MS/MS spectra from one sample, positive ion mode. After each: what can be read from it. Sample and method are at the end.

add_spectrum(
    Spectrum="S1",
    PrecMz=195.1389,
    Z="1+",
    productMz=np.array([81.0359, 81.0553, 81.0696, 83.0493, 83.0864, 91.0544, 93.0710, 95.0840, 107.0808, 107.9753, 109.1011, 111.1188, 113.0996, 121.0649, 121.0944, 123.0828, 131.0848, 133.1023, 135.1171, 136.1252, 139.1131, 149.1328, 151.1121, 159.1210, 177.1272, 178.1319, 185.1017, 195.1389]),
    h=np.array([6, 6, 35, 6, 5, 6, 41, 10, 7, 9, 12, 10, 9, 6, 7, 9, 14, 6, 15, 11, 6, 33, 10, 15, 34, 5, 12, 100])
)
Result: Ion formula C12H19O2+; adduct and structure open. Estimated probability 1.00. Eluted at 5.4 min.
Assigned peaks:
81.0696 C6H9+
83.0493 C5H7O+
83.0864 C6H11+
91.0544 C7H7+
93.0710 C7H9+
109.1011 C8H13+ (loss of C4H6O2)
121.0649 C8H9O+ (loss of C4H10O)
131.0848 C10H11+ (loss of C2H8O2)
133.1023 C10H13+ (loss of C2H6O2)
135.1171 C10H15+ (loss of C2H4O2)
149.1328 C11H17+ (loss of CH2O2)
151.1121 C10H15O+ (loss of C2H4O)
177.1272 C12H17O+ (loss of H2O)
195.1389 C12H19O2+ (precursor)

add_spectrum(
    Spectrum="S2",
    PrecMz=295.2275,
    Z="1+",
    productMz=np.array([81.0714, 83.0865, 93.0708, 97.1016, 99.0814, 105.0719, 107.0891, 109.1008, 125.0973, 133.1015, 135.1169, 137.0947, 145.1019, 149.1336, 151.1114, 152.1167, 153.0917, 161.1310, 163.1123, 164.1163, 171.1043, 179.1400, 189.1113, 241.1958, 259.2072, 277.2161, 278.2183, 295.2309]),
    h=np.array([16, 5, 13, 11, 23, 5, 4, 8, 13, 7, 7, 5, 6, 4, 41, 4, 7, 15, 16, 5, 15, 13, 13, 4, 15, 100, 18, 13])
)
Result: Ion formula C18H31O3+; adduct and structure open. Estimated probability 1.00. Eluted at 5.1 min.
Assigned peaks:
83.0865 C6H11+
93.0708 C7H9+
97.1016 C7H13+
99.0814 C6H11O+
109.1008 C8H13+
125.0973 C8H13O+
133.1015 C10H13+
135.1169 C10H15+
145.1019 C11H13+
149.1336 C11H17+
151.1114 C10H15O+
153.0917 C9H13O2+
163.1123 C11H15O+
241.1958 C18H25+ (loss of 3 H2O)
259.2072 C18H27O+ (loss of 2 H2O)
277.2161 C18H29O2+ (loss of H2O)

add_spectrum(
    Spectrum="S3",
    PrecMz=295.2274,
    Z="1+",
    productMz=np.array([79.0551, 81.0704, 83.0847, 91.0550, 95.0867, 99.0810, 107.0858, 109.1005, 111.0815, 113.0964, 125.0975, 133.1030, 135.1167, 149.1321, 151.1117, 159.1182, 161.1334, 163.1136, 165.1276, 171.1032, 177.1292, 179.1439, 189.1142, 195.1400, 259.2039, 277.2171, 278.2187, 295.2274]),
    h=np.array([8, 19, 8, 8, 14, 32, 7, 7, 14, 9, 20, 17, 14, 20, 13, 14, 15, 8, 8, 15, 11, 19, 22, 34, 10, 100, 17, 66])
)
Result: Ion formula C18H31O3+; adduct and structure open. Estimated probability 1.00. Eluted at 6.1 min.
Assigned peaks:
79.0551 C6H7+
81.0704 C6H9+
83.0847 C6H11+
91.0550 C7H7+
95.0867 C7H11+
99.0810 C6H11O+
107.0858 C8H11+
109.1005 C8H13+
111.0815 C7H11O+
113.0964 C7H13O+
135.1167 C10H15+
149.1321 C11H17+
151.1117 C10H15O+
161.1334 C12H17+
165.1276 C11H17O+
179.1439 C12H19O+
277.2171 C18H29O2+ (loss of H2O)
295.2274 C18H31O3+ (precursor)

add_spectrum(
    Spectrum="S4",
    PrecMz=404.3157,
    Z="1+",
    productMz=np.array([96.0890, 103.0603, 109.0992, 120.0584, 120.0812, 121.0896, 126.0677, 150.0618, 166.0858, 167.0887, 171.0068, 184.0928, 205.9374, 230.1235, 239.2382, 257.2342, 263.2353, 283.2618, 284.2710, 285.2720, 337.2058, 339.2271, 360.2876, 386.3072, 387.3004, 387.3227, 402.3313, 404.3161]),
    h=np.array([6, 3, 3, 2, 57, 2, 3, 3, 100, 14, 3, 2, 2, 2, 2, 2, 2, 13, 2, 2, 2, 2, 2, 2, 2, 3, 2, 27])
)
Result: [M+H]+ of C25H41NO3. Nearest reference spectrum Phe-C16:0, CCCCCCCCCCCCCCCC(=O)NC(Cc1ccccc1)C(=O)O; the fit is partial, so an isomer is as likely. Chain, branch and double-bond positions are not determined. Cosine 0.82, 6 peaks. Eluted at 7.5 min.
Assigned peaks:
120.0812 C8H10N+
166.0858 C9H12NO2+
239.2382 C16H31O+
283.2618 C18H35O2+
404.3161 C25H42NO3+ (precursor)

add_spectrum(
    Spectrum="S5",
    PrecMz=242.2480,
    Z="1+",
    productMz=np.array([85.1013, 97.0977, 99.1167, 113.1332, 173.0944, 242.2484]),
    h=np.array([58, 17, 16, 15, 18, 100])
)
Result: Ion formula C15H32NO+; adduct and structure open. Estimated probability 0.99. Eluted at 7.6 min.
Assigned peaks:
85.1013 C6H13+
99.1167 C7H15+
113.1332 C8H17+
242.2484 C15H32NO+ (precursor)

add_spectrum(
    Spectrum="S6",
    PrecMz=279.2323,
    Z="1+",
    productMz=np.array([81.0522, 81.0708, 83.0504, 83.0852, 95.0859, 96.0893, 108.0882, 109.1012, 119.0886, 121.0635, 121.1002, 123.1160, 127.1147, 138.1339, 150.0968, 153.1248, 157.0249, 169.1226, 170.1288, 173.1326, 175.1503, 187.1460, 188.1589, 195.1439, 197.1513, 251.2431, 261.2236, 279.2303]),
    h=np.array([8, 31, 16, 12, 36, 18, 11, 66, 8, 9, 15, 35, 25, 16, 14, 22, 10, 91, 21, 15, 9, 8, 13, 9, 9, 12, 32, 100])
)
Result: Ion formula C18H31O2+; adduct and structure open. Estimated probability 0.99. Eluted at 6.6 min.
Assigned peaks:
81.0708 C6H9+
83.0852 C6H11+
95.0859 C7H11+
109.1012 C8H13+
123.1160 C9H15+
169.1226 C10H17O2+
279.2303 C18H31O2+ (precursor)

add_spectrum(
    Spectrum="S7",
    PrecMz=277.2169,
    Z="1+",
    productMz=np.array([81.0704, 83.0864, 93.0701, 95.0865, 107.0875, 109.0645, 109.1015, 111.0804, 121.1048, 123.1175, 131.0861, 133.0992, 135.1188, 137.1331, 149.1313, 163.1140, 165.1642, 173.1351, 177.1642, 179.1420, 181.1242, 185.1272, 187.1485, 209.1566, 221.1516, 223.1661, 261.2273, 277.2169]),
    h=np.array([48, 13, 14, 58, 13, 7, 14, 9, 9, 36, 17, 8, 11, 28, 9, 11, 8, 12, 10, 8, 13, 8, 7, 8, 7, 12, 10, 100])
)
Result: Ion formula C18H29O2+; adduct and structure open. Estimated probability 1.00. Eluted at 6.1 min.
Assigned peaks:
81.0704 C6H9+
83.0864 C6H11+
93.0701 C7H9+
95.0865 C7H11+
109.0645 C7H9O+
109.1015 C8H13+
111.0804 C7H11O+
123.1175 C9H15+
131.0861 C10H11+
137.1331 C10H17+
165.1642 C12H21+
177.1642 C13H21+
187.1485 C14H19+ (loss of C4H10O2)
277.2169 C18H29O2+ (precursor)

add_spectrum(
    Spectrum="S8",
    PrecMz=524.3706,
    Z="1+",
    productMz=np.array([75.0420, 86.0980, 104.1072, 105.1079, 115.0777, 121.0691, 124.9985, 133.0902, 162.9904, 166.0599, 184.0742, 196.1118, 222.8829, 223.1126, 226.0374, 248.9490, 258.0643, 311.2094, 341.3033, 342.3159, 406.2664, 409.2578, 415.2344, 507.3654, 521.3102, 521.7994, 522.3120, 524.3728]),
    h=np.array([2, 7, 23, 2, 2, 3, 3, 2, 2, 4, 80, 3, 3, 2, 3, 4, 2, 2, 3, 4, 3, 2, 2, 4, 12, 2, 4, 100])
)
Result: [M+H]+ of LPC 18:0, C26H54NO7P (rule-based lipid annotation). Eluted at 6.6 min.
Assigned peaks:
104.1072 C5H14NO+
184.0742 C5H15NO4P+
342.3159 C24H40N+
524.3728 C26H55NO7P+ (precursor)

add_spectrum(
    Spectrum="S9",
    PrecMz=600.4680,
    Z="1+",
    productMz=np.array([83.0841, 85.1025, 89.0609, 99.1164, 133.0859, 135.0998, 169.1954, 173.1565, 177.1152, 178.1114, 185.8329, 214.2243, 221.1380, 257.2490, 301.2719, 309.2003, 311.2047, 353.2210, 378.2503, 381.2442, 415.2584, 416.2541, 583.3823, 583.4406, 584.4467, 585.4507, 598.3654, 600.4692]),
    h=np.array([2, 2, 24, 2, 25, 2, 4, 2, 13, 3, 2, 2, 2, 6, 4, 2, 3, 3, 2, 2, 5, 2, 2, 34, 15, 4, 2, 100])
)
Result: Ion formula C30H66NO10+; adduct and structure open. Estimated probability 0.99. Eluted at 6.6 min.
Assigned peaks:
89.0609 C4H9O2+
99.1164 C7H15+
133.0859 C6H13O3+
169.1954 C12H25+
177.1152 C11H15NO+•
221.1380 C10H21O5+
257.2490 C16H33O2+
583.4406 C30H63O10+ (loss of NH3)
600.4692 C30H66NO10+ (precursor)

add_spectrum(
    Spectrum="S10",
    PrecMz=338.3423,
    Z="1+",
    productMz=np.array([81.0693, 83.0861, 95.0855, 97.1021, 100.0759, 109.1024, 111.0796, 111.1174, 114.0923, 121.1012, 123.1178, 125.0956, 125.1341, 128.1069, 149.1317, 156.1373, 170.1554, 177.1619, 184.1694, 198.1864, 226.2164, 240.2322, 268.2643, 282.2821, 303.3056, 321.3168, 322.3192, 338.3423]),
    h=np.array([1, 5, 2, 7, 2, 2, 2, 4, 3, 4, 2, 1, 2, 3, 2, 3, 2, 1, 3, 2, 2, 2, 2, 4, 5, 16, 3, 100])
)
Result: FA 22:1 amide, C22H43NO, [M+H]+ (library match). Eluted at 8.4 min.
Assigned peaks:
81.0693 C6H9+
83.0861 C6H11+
95.0855 C7H11+
97.1021 C7H13+
100.0759 C5H10NO+
109.1024 C8H13+
111.0796 C7H11O+
111.1174 C8H15+
114.0923 C6H12NO+
121.1012 C9H13+
123.1178 C9H15+
125.0956 C8H13O+
128.1069 C7H14NO+
149.1317 C11H17+
184.1694 C11H22NO+
198.1864 C12H24NO+
226.2164 C14H28NO+
240.2322 C15H30NO+ (loss of C7H14)
268.2643 C17H34NO+ (loss of C5H10)
303.3056 C22H39+ (loss of H2O + NH3)
321.3168 C22H41O+ (loss of NH3)
338.3423 C22H44NO+ (precursor)

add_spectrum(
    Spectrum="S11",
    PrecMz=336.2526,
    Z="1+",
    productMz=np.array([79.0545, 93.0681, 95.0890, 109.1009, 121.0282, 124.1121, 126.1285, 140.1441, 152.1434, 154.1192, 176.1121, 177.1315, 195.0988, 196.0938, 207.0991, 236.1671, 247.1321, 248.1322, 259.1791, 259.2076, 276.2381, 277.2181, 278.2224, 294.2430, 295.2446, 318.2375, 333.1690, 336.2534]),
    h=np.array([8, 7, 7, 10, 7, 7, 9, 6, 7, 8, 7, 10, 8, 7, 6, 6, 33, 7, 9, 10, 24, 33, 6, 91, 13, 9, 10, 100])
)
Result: Ion formula C20H34NO3+; adduct and structure open. Estimated probability 0.93. Eluted at 6.1 min.
Assigned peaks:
79.0545 C6H7+
109.1009 C8H13+
121.0282 C7H5O2+
124.1121 C8H14N+
126.1285 C8H16N+
140.1441 C9H18N+
152.1434 C10H18N+
259.2076 C18H27O+ (loss of C2H7NO2)
277.2181 C18H29O2+ (loss of C2H5NO)
294.2430 C18H32NO2+ (loss of C2H2O)
336.2534 C20H34NO3+ (precursor)

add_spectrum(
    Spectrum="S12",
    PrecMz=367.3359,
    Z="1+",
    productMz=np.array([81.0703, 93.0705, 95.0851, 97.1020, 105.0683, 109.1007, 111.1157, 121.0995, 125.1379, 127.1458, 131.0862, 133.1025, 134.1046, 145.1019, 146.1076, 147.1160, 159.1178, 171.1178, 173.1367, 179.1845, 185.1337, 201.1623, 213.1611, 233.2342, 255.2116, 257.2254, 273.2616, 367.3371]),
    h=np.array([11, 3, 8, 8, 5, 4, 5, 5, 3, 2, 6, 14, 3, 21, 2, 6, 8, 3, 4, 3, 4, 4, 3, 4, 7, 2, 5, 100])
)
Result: Ion formula C27H43+; adduct and structure open. Class: Steroids and steroid derivatives. Estimated probability 0.99. Eluted at 8.0 min.
Candidates, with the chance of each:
CC(C)CCCC(C)C1CCC2C3=CC=C4C=CCCC4(C)C3CCC21C as [M+H]+: 0.19
22R-hydroxycholesterol (LMST01010086), CC(C)CCC(O)C(C)C1CCC2C3CC=C4CC(O)CCC4(C)C3CCC12C as [M+H-2H2O]+: 0.04
not listed: 0.77
Assigned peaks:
81.0703 C6H9+
93.0705 C7H9+
95.0851 C7H11+
97.1020 C7H13+
109.1007 C8H13+
131.0862 C10H11+
145.1019 C11H13+
147.1160 C11H15+
159.1178 C12H15+
171.1178 C13H15+
185.1337 C14H17+
255.2116 C19H27+
257.2254 C19H29+
367.3371 C27H43+ (precursor)

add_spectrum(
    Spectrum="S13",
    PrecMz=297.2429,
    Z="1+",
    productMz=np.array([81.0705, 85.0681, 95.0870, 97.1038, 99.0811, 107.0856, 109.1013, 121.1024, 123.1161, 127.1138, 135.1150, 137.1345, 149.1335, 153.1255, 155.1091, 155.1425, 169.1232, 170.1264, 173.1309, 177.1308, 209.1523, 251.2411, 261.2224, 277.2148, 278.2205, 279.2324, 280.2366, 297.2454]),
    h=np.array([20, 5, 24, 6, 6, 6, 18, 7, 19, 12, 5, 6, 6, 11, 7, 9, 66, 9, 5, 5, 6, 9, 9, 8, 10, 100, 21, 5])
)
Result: Ion formula C18H33O3+; adduct and structure open. Estimated probability 1.00. Eluted at 6.4 min.
Assigned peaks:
81.0705 C6H9+
99.0811 C6H11O+
107.0856 C8H11+
109.1013 C8H13+
121.1024 C9H13+
123.1161 C9H15+
149.1335 C11H17+
155.1425 C10H19O+
169.1232 C10H17O2+
261.2224 C18H29O+ (loss of 2 H2O)
279.2324 C18H31O2+ (loss of H2O)
297.2454 C18H33O3+ (precursor)

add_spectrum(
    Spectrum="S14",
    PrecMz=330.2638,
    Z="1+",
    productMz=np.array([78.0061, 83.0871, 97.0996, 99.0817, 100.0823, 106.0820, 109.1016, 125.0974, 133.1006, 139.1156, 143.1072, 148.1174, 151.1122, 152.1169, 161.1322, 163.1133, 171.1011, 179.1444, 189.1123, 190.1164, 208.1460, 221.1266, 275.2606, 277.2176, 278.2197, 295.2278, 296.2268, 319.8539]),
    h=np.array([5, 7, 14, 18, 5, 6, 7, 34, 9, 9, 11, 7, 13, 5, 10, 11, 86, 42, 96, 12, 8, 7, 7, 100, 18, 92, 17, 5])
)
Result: C18H36NO4+; most likely C18H32O4 as [M+NH4]+. No structure assigned. Estimated probability 0.96. Eluted at 5.1 min.
Assigned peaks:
109.1016 C8H13+
125.0974 C8H13O+
133.1006 C10H13+
143.1072 C8H15O2+
151.1122 C10H15O+
161.1322 C12H17+
171.1011 C9H15O3+
179.1444 C12H19O+
189.1123 C9H17O4+
277.2176 C18H29O2+ (loss of 2 H2O + NH3)
295.2278 C18H31O3+ (loss of H2O + NH3)

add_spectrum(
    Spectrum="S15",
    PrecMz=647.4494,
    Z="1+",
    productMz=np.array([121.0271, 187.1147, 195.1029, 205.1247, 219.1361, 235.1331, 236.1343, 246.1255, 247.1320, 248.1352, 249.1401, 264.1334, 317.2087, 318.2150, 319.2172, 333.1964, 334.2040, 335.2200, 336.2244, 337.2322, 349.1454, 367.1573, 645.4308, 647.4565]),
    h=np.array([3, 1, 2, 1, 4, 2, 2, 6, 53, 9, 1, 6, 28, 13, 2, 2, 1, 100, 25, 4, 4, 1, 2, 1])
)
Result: Ion formula C36H64NaO8+; adduct and structure open. Estimated probability 0.93. Eluted at 6.1 min.
Assigned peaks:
317.2087 C18H30NaO3+
647.4565 C36H64NaO8+ (precursor)

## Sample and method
Species: Homo sapiens
Acquired on: maXis
Study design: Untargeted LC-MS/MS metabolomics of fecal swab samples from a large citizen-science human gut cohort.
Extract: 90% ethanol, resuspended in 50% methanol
Clinical group: unhealthy (not otherwise specified)
Material: feces
Dataset: AmericanGut3K dataset
Tags: Fecal
MassIVE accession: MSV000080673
